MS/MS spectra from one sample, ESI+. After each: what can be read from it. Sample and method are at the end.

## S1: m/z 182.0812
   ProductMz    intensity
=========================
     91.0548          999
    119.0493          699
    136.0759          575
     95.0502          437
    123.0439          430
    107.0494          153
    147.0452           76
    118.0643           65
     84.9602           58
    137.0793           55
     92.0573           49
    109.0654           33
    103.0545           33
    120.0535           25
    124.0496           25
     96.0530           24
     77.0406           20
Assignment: Level 2: Tyrosine | C9H11NO3 | [M+H]+ | NC(Cc1ccc(O)cc1)C(=O)O. Belongs to Carboxylic acids and derivatives. tR 16 s.
Assigned peaks: 91.0548: C7H7+ benzyl/tropylium; 95.0502: C6H7O+ (loss of C3H5NO2); 103.0545: C8H7+ (loss of CH5NO3); 107.0494: C7H7O+ hydroxybenzyl; 109.0654: C7H9O+ (loss of C2H3NO2); 119.0493: C8H7O+ (loss of CH5NO2); 123.0439: C7H7O2+ (loss of C2H5NO); 136.0759: C8H10NO+ tyrosine immonium; 147.0452: C9H7O2+ (loss of H2O + NH3)

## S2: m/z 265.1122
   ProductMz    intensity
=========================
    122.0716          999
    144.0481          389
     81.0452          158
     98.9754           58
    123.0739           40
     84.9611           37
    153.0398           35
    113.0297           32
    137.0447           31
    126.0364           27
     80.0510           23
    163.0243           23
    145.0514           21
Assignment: Putatively Thiamine (C12H17N4OS, [M]+): N=c1[nH]c(C)ncc1C[n+]1csc(CCO)c1C. Compound class: Organoheterocyclic compounds / Diazines. tR 19 s.
Assigned peaks: 81.0452: C4H5N2+ (loss of C8H12N2OS); 122.0716: C6H8N3+ (loss of C6H9NOS); 144.0481: C6H10NOS+ (loss of C6H7N3)

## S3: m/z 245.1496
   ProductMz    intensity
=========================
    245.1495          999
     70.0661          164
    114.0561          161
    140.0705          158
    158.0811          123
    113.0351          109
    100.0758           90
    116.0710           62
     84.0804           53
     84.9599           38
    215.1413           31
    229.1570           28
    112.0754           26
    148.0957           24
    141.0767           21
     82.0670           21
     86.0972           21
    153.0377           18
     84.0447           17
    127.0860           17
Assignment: Likely formula C11H21N2O4 ([M]+, ion C11H21N2O4+). Class: Carboxylic acids and derivatives. tR 25 s.
Assigned peaks: 70.0661: C4H8N+ (loss of C7H13NO4); 84.0447: C4H6NO+ (loss of C7H15NO3); 84.0804: C5H10N+ (loss of C6H11NO4); 86.0972: C5H12N+ (loss of C6H9NO4); 100.0758: C5H10NO+ (loss of C6H11NO3); 112.0754: C6H10NO+ (loss of C5H11NO3); 113.0351: C4H5N2O2+ (loss of C7H16O2); 114.0561: C5H8NO2+ (loss of C6H13NO2); 116.0710: C5H10NO2+ (loss of C6H11NO2); 127.0860: C6H11N2O+ (loss of C5H10O3); 140.0705: C7H10NO2+ (loss of C4H11NO2); 158.0811: C7H12NO3+ (loss of C4H9NO); 245.1495: C11H21N2O4+ (precursor)
Candidates for C11H21N2O4 [M]+, with the chance of each: 0.18 C[N+](C)(C)C(CO)C(=O)N1CCCC1C(=O)O (in silico); 0.82 other

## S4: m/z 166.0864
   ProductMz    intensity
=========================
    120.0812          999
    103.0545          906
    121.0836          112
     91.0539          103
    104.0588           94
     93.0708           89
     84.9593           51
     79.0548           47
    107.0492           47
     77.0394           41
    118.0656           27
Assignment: C9H11NO2, seen as [M+H]+. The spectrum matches Phenylalanine, NC(Cc1ccccc1)C(=O)O (MSI level 2). Belongs to Carboxylic acids and derivatives. tR 59 s.
Assigned peaks: 79.0548: C6H7+ (loss of C3H5NO2); 91.0539: C7H7+ benzyl/tropylium; 93.0708: C7H9+ (loss of C2H3NO2); 103.0545: C8H7+ (loss of CH5NO2); 120.0812: C8H10N+ phenylalanine immonium

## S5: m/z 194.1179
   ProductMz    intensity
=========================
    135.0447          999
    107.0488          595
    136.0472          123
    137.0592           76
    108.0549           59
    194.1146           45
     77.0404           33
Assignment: Ion formula C11H16NO2+; adduct and structure open. tR 168 s.
Assigned peaks: 107.0488: C7H7O+ (loss of C4H9NO); 135.0447: C8H7O2+ (loss of C3H9N); 137.0592: C8H9O2+ (loss of C3H7N)
Candidates, with the chance of each: 0.14 (4-carboxyphenyl)methyl-trimethylazanium, C[N+](C)(C)Cc1ccc(C(=O)O)cc1 as [M]+; 0.03 2-phenyl-2-(trimethylazaniumyl)acetate, C[N+](C)(C)C(C(=O)[O-])c1ccccc1 as [M+H]+; 0.03 C[N+](C)(C)CC(=O)c1ccc(O)cc1 as [M]+ (in silico); 0.80 other

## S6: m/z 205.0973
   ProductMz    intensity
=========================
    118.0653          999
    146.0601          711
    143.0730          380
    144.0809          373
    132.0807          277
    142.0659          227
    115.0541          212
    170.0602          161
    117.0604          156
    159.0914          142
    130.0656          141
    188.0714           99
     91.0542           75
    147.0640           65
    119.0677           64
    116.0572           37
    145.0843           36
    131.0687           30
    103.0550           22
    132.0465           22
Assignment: Putatively Tryptophan (C11H12N2O2, [M+H]+): NC(Cc1c[nH]c2ccccc12)C(=O)O. Class: Organoheterocyclic compounds > Indoles and derivatives. tR 172 s.
Assigned peaks: 91.0542: C7H7+ (loss of C4H6N2O2); 115.0541: C9H7+ (loss of C2H6N2O2); 118.0653: C8H8N+ (loss of C3H5NO2); 130.0656: C9H8N+ indolylmethyl (quinolinium); 132.0807: C9H10N+ (loss of C2H3NO2); 142.0659: C10H8N+ (loss of CH5NO2); 143.0730: C10H9N+•; 144.0809: C10H10N+ (loss of CH3NO2); 146.0601: C9H8NO+ (loss of C2H5NO); 159.0914: C10H11N2+ tryptophan immonium; 170.0602: C11H8NO+ (loss of H2O + NH3); 188.0714: C11H10NO2+ (loss of NH3)

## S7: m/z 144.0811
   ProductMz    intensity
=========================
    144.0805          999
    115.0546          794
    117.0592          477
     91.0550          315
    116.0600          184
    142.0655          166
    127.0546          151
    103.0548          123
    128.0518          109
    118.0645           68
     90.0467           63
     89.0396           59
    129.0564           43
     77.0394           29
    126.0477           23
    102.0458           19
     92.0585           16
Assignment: Ion formula C10H10N+; adduct and structure open. Class: Indoles and derivatives. tR 181 s.
Assigned peaks: 89.0396: C7H5+ (loss of C3H5N); 91.0550: C7H7+ (loss of C3H3N); 103.0548: C8H7+ (loss of C2H3N); 115.0546: C9H7+ (loss of CH3N); 127.0546: C10H7+ (loss of NH3); 144.0805: C10H10N+ (precursor)

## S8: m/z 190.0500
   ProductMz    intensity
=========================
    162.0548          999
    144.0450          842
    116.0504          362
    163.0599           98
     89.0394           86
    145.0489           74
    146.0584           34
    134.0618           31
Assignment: Putatively Kynurenic acid (C10H7NO3, [M+H]+): n1c(C(=O)O)cc(O)c2ccccc12. Belongs to Organoheterocyclic compounds / Quinolines and derivatives. tR 189 s.
Assigned peaks: 89.0394: C7H5+ (loss of C3H3NO3); 116.0504: C8H6N+ (loss of C2H2O3); 144.0450: C9H6NO+ (loss of CH2O2); 162.0548: C9H8NO2+ (loss of CO)

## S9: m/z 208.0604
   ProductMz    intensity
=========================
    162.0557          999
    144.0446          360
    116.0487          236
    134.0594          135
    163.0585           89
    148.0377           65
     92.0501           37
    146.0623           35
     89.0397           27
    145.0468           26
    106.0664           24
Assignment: Ion formula C10H10NO4+; adduct and structure open. This ion alone may not settle the call. tR 194 s.
Assigned peaks: 116.0487: C8H6N+ (loss of C2H4O4); 134.0594: C8H8NO+ (loss of C2H2O3); 144.0446: C9H6NO+ (loss of CH2O2 + H2O); 162.0557: C9H8NO2+ (loss of CH2O2)

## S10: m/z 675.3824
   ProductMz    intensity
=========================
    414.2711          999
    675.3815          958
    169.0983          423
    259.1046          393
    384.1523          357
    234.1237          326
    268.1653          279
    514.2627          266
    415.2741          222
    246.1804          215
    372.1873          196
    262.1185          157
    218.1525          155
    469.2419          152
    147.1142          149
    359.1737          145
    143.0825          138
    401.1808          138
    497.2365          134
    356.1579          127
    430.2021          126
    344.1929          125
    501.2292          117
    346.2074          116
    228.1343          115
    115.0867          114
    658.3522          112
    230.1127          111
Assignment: Likely formula C32H50N8O8 ([M+H]+, ion C32H51N8O8+). tR 202 s.
Assigned peaks: 115.0867: C5H11N2O+; 143.0825: C6H11N2O2+; 169.0983: C8H13N2O2+; 228.1343: C10H18N3O3+; 230.1127: C7H14N6O3+•; 234.1237: C12H16N3O2+; 262.1185: C13H16N3O3+; 268.1653: C13H22N3O3+; 344.1929: C14H26N5O5+; 346.2074: C12H26N8O4+•; 356.1579: C14H22N5O6+; 359.1737: C19H19N8+; 384.1523: C15H22N5O7+; 414.2711: C19H36N5O5+; 469.2419: C20H33N6O7+; 497.2365: C21H33N6O8+ (loss of C11H18N2); 514.2627: C21H36N7O8+ (loss of C11H15N); 675.3815: C32H51N8O8+ (precursor)
Candidates for C32H50N8O8 [M+H]+, with the chance of each: 0.19 CC(NC(=O)C1CCCN1C(=O)C(Cc1ccccc1)NC(=O)C(N)CC(N)=O)C(=O)NC(C(=O)NC(CCCCN)C(=O)O)C(C)C (in silico); 0.81 other

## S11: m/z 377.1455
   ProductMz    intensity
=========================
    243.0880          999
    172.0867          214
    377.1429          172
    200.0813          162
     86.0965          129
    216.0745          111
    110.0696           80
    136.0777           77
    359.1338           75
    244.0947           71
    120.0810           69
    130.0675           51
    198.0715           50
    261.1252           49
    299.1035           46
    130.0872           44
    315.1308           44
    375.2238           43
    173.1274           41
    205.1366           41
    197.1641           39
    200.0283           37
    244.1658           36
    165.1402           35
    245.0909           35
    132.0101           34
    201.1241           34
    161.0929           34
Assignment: C17H20N4O6, seen as [M+H]+; assigned to Riboflavin, Cc1cc2nc3c(=O)[nH]c(=O)nc-3n(CC(O)C(O)C(O)CO)c2cc1C. Class: Pteridines and derivatives. tR 209 s.
Assigned peaks: 86.0965: C5H12N+; 120.0810: C8H10N+; 130.0872: C6H12NO2+; 172.0867: C10H10N3+; 198.0715: C4H12N3O6+ (loss of C13H9N); 200.0813: C11H10N3O+ (loss of C6H11NO5); 216.0745: C8H12N2O5+•; 243.0880: C12H11N4O2+ (loss of C5H10O4); 299.1035: C16H15N2O4+ (loss of CH6N2O2); 377.1429: C17H21N4O6+ (precursor)
Candidates for C17H20N4O6 [M+H]+, with the chance of each: 0.90 Riboflavin, Cc1cc2nc3c(=O)[nH]c(=O)nc-3n(CC(O)C(O)C(O)CO)c2cc1C; 0.10 other

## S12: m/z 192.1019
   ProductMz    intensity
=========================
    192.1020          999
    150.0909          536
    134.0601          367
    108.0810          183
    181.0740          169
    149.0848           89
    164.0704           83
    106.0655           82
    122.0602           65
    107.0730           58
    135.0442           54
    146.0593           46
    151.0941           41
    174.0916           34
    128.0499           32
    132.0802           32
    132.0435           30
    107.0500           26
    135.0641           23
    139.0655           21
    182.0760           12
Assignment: Ion formula C11H14NO2+; adduct and structure open. tR 212 s.
Assigned peaks: 106.0655: C7H8N+ (loss of C4H6O2); 107.0500: C7H7O+ (loss of C4H7NO); 107.0730: C7H9N+•; 108.0810: C7H10N+ (loss of C4H4O2); 122.0602: C7H8NO+ (loss of C4H6O); 128.0499: C9H6N+ (loss of C2H8O2); 132.0802: C9H10N+ (loss of C2H4O2); 134.0601: C8H8NO+ (loss of C3H6O); 135.0442: C8H7O2+ (loss of C3H7N); 146.0593: C9H8NO+ (loss of C2H6O); 150.0909: C9H12NO+ (loss of C2H2O); 164.0704: C9H10NO2+ (loss of C2H4); 174.0916: C11H12NO+ (loss of H2O); 192.1020: C11H14NO2+ (precursor)

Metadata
Organism or sample type: Acinonyx jubatus
Acquired on: maXis
Preparation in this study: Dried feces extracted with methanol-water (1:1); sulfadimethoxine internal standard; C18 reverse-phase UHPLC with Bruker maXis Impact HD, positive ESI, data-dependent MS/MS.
Sample: material: feces; time: Day 11; method: C18 positive ESI maXis; health: healthy; treatment: diet change to new meat diet
Title: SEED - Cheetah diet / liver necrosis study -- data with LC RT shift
